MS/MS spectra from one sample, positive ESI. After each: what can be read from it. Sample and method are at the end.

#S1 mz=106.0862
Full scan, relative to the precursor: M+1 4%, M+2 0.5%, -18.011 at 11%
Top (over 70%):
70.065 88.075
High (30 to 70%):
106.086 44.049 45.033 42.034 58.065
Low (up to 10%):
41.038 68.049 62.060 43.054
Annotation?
Losses: H2O (water) to 88.075, H4O2 (two waters) to 70.065. [M+H]+, C4H11NO2, C(O)CNCCO, Diethanolamine [level 2] Isomers are not excluded. RT 7.0 min. Energy setting: 35.

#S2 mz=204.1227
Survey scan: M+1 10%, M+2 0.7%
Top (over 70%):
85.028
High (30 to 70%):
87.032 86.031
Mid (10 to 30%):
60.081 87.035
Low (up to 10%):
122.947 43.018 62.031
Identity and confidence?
Ion formula C9H18NO4+; adduct and structure open. Estimated probability 1.00. RT 7.1 min. Energy setting: 35.

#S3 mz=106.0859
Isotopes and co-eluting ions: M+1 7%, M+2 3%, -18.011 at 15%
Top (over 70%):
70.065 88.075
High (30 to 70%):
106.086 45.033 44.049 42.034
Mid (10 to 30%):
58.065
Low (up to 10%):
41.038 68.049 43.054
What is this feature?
Neutral losses: H2O (water) to 88.075, H4O2 (two waters) to 70.065. [M+H]+, C4H11NO2, OCCNCCO, Diethanolamine [level 2]. RT 7.1 min. Energy setting: 35.

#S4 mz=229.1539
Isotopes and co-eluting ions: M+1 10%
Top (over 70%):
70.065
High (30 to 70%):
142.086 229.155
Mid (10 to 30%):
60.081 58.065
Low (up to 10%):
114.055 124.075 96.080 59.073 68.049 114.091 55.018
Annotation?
Peaks explained: 142.086 C7H12NO2+, 70.065 C4H8N+. Ion formula C11H21N2O3+; adduct and structure open. Estimated probability 0.99. RT 7.1 min. Energy setting: 35.
Chance of each structure for C11H20N2O3 [M]+: 0.30 Tmap, CC(C(=O)N1CCCC1C(=O)[O-])[N+](C)(C)C; 0.70 not listed

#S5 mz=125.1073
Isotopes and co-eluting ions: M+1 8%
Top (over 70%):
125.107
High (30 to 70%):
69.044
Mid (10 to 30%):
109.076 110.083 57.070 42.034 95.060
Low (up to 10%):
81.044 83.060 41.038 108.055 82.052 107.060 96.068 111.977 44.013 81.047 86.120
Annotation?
Ion formula C7H13N2+; adduct and structure open. Estimated probability 1.00. RT 7.0 min. Energy setting: 35.

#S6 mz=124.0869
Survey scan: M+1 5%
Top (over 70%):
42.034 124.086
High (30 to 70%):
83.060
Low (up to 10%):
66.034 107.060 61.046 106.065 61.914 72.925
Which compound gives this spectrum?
Assigned ions: 107.060 C6H7N2+, 83.060 C4H7N2+, 66.034 C4H4N+, 42.034 C2H4N+. Ion formula C6H10N3+; adduct and structure open. Estimated probability 0.98. RT 7.0 min. Energy setting: 35.

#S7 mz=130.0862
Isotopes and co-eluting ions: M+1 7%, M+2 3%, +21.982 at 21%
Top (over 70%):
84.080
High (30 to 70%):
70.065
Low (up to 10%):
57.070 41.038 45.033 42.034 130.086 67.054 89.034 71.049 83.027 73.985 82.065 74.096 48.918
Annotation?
Fragments: 84.080 C5H10N+, 70.065 C4H8N+, 57.070 C4H9+, 41.038 C3H5+. Likely formula C6H11NO2 ([M+H]+, ion C6H12NO2+). Estimated probability 0.93. RT 6.8 min. Energy setting: 35.
Chance of each structure for C6H11NO2 [M+H]+: 0.37 Pipecolic acid, O=C(O)C1CCCCN1; 0.63 not listed

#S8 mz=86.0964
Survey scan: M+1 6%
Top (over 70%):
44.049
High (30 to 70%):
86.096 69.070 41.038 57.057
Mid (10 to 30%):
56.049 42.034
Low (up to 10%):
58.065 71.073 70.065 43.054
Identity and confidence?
Main product ions: 69.070 C5H9+, 58.065 C3H8N+, 56.049 C3H6N+, 44.049 C2H6N+, 42.034 C2H4N+, 41.038 C3H5+. Ion formula C5H12N+; adduct and structure open. Possibly formed in the source. Estimated probability 1.00. RT 6.8 min. Energy setting: 35.

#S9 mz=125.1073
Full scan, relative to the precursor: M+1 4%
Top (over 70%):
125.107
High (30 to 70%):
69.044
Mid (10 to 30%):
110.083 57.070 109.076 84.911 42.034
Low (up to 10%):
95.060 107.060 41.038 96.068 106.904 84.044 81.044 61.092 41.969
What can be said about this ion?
Main product ions: 69.044 C3H5N2+, 57.070 C4H9+. Ion formula C7H13N2+; adduct and structure open. Estimated probability 1.00. RT 6.8 min. Energy setting: 35.

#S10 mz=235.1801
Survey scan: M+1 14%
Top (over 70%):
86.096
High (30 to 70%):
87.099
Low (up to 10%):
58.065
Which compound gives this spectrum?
Peaks explained: 86.096 C5H12N+, 58.065 C3H8N+. Likely formula C14H22N2O ([M+H]+, ion C14H23N2O+). Estimated probability 0.99. RT 7.1 min. Energy setting: 35.

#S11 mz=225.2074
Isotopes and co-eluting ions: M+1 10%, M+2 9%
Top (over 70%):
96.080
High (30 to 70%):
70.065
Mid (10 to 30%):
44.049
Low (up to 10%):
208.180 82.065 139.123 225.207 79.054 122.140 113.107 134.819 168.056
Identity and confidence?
Assigned ions: 96.080 C6H10N+, 70.065 C4H8N+, 44.049 C2H6N+. Likely formula C12H24N4 ([M+H]+, ion C12H25N4+). Estimated probability 0.91. RT 7.1 min. Energy setting: 35.
Chance of each structure for C12H24N4 [M+H]+: 0.09 CC1CC2NC(C)NC3NC(C)CC(N1)C23; 0.08 5,12-dimethyl-1,4,8,11-tetrazacyclotetradeca-4,11-diene, CC1=NCCNCCC(C)=NCCNCC1; 0.07 CC1CC2NC(C)CC3NC(C)CC(N1)N32; 0.76 not listed

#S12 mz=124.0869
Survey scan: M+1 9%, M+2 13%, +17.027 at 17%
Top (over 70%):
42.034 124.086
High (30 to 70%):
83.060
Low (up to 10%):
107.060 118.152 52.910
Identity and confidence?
Fragments: 107.060 C6H7N2+, 83.060 C4H7N2+, 42.034 C2H4N+. Ion formula C6H10N3+; adduct and structure open. Estimated probability 1.00. RT 6.8 min. Energy setting: 35.

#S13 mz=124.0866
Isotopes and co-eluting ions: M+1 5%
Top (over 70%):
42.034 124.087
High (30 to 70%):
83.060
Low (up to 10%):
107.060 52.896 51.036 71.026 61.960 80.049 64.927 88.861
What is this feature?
Fragments: 107.060 C6H7N2+, 83.060 C4H7N2+, 42.034 C2H4N+. Ion formula C6H10N3+; adduct and structure open. Estimated probability 1.00. RT 7.1 min. Energy setting: 35.

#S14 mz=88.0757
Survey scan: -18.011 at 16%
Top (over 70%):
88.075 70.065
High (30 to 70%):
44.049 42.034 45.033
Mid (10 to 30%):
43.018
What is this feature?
Fragments: 70.065 C4H8N+, 45.033 C2H5O+, 44.049 C2H6N+, 43.018 C2H3O+, 42.034 C2H4N+. Ion formula C4H10NO+; adduct and structure open. Estimated probability 1.00. RT 6.8 min. Energy setting: 35.

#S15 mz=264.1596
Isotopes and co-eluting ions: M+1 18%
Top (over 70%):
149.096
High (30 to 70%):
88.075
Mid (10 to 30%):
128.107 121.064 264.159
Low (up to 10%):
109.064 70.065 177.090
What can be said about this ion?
Fragments: 149.096 C10H13O+, 128.107 C7H14NO+, 121.064 C8H9O+, 109.064 C7H9O+, 88.075 C4H10NO+, 70.065 C4H8N+. Ion formula C15H22NO3+; adduct and structure open. Estimated probability 1.00. RT 6.9 min. Energy setting: 35.

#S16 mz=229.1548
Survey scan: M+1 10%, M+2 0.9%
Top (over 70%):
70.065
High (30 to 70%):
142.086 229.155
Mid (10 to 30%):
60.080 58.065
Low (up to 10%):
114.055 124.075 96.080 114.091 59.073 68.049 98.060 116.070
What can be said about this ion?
Fragments: 142.086 C7H12NO2+, 70.065 C4H8N+, 60.080 C3H10N+, 58.065 C3H8N+. Ion formula C11H21N2O3+; adduct and structure open. Estimated probability 0.99. RT 7.1 min. Energy setting: 35.
Chance of each structure for C11H20N2O3 [M]+: 0.30 Tmap, CC(C(=O)N1CCCC1C(=O)[O-])[N+](C)(C)C; 0.70 not listed

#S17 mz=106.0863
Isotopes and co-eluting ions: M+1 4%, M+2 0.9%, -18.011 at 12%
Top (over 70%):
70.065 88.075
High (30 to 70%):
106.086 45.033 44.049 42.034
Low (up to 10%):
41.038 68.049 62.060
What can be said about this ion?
Peaks explained: 88.075 C4H10NO+, 70.065 C4H8N+, 45.033 C2H5O+, 44.049 C2H6N+, 42.034 C2H4N+, 41.038 C3H5+. Diethanolamine, C4H11NO2, [M+H]+, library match (level 2). SMILES OCCNCCO. RT 6.8 min. Energy setting: 35.

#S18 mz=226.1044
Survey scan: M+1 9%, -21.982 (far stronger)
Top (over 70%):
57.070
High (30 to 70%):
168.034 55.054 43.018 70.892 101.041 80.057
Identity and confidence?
Ion formula C9H17NNaO4+; adduct and structure open. This ion alone may not settle the call. Estimated probability 0.98. RT 7.1 min. Energy setting: 35.

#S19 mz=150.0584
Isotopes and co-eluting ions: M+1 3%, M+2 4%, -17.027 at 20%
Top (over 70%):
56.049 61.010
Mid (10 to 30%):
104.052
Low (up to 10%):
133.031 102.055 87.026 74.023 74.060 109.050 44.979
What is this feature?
Neutral losses: CH2O2 (formic acid (or H2O + CO)) to 104.052. [M+H]+ of Methionine (C5H11NO2S); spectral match. CSCCC(N)C(=O)O. RT 7.0 min. Energy setting: 35.

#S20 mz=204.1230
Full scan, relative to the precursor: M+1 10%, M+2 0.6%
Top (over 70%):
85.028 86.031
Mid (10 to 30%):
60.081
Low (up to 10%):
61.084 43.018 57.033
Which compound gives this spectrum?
Peaks explained: 85.028 C4H5O2+, 60.081 C3H10N+. Ion formula C9H18NO4+; adduct and structure open. Estimated probability 1.00. RT 7.1 min. Energy setting: 35.
Chance of each structure for C9H18NO4 [M+H]+: 0.30 Acetylcarnitine, CC(=O)OC(CC(=O)O)C[N+](C)(C)C; 0.70 not listed

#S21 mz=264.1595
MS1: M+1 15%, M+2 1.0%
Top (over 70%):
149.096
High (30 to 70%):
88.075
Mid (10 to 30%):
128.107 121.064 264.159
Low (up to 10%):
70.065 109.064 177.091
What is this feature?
Ion formula C15H22NO3+; adduct and structure open. Estimated probability 1.00. RT 7.0 min. Energy setting: 35.

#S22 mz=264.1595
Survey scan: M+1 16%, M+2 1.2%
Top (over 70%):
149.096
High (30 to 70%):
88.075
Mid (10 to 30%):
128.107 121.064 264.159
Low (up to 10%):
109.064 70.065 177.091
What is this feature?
Ion formula C15H22NO3+; adduct and structure open. Estimated probability 1.00. RT 7.1 min. Energy setting: 35.

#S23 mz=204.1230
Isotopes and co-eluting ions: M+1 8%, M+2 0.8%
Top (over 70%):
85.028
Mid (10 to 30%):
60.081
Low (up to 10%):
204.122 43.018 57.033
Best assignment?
Main product ions: 85.028 C4H5O2+, 60.081 C3H10N+. Ion formula C9H18NO4+; adduct and structure open. Estimated probability 1.00. RT 7.1 min. Energy setting: 35.

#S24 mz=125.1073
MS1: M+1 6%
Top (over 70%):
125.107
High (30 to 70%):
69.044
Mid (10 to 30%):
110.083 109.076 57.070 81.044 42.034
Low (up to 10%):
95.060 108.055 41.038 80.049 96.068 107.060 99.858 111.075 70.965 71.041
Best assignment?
Main product ions: 109.076 C6H9N2+, 95.060 C5H7N2+, 81.044 C4H5N2+, 69.044 C3H5N2+, 57.070 C4H9+, 42.034 C2H4N+. Ion formula C7H13N2+; adduct and structure open. Class: Azoles. Estimated probability 1.00. RT 7.1 min. Energy setting: 35.

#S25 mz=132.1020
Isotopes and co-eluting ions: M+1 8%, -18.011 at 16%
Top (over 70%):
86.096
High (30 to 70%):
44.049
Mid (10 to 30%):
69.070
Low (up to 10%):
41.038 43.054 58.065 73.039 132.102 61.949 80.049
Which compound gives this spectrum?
The precursor loses CH2O2 (formic acid (or H2O + CO)) to 86.096, C4H8O2 (C4H8O2) to 44.049. Characteristic ions: 86.096 leucine/isoleucine immonium. Formula C6H13NO2, ion [M+H]+. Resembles Leucine (CC(C)CC(N)C(=O)O) but not peak for peak; possibly an isomer. The isomer Norleucine (CCCCC(N)C(=O)O) fits about as well. RT 7.0 min. Energy setting: 35.

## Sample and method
Species: Homo sapiens
MS platform: Thermo Orbitrap Fusion Lumos Tribrid
Sample: treatment: CD19 CAR T cell therapy; clinical group: leukemia, short-term responder to CD19 CAR T therapy; method: HILIC positive; material: bone marrow serum; time: day 28 after CAR T infusion; outcome: Short term responders
Title: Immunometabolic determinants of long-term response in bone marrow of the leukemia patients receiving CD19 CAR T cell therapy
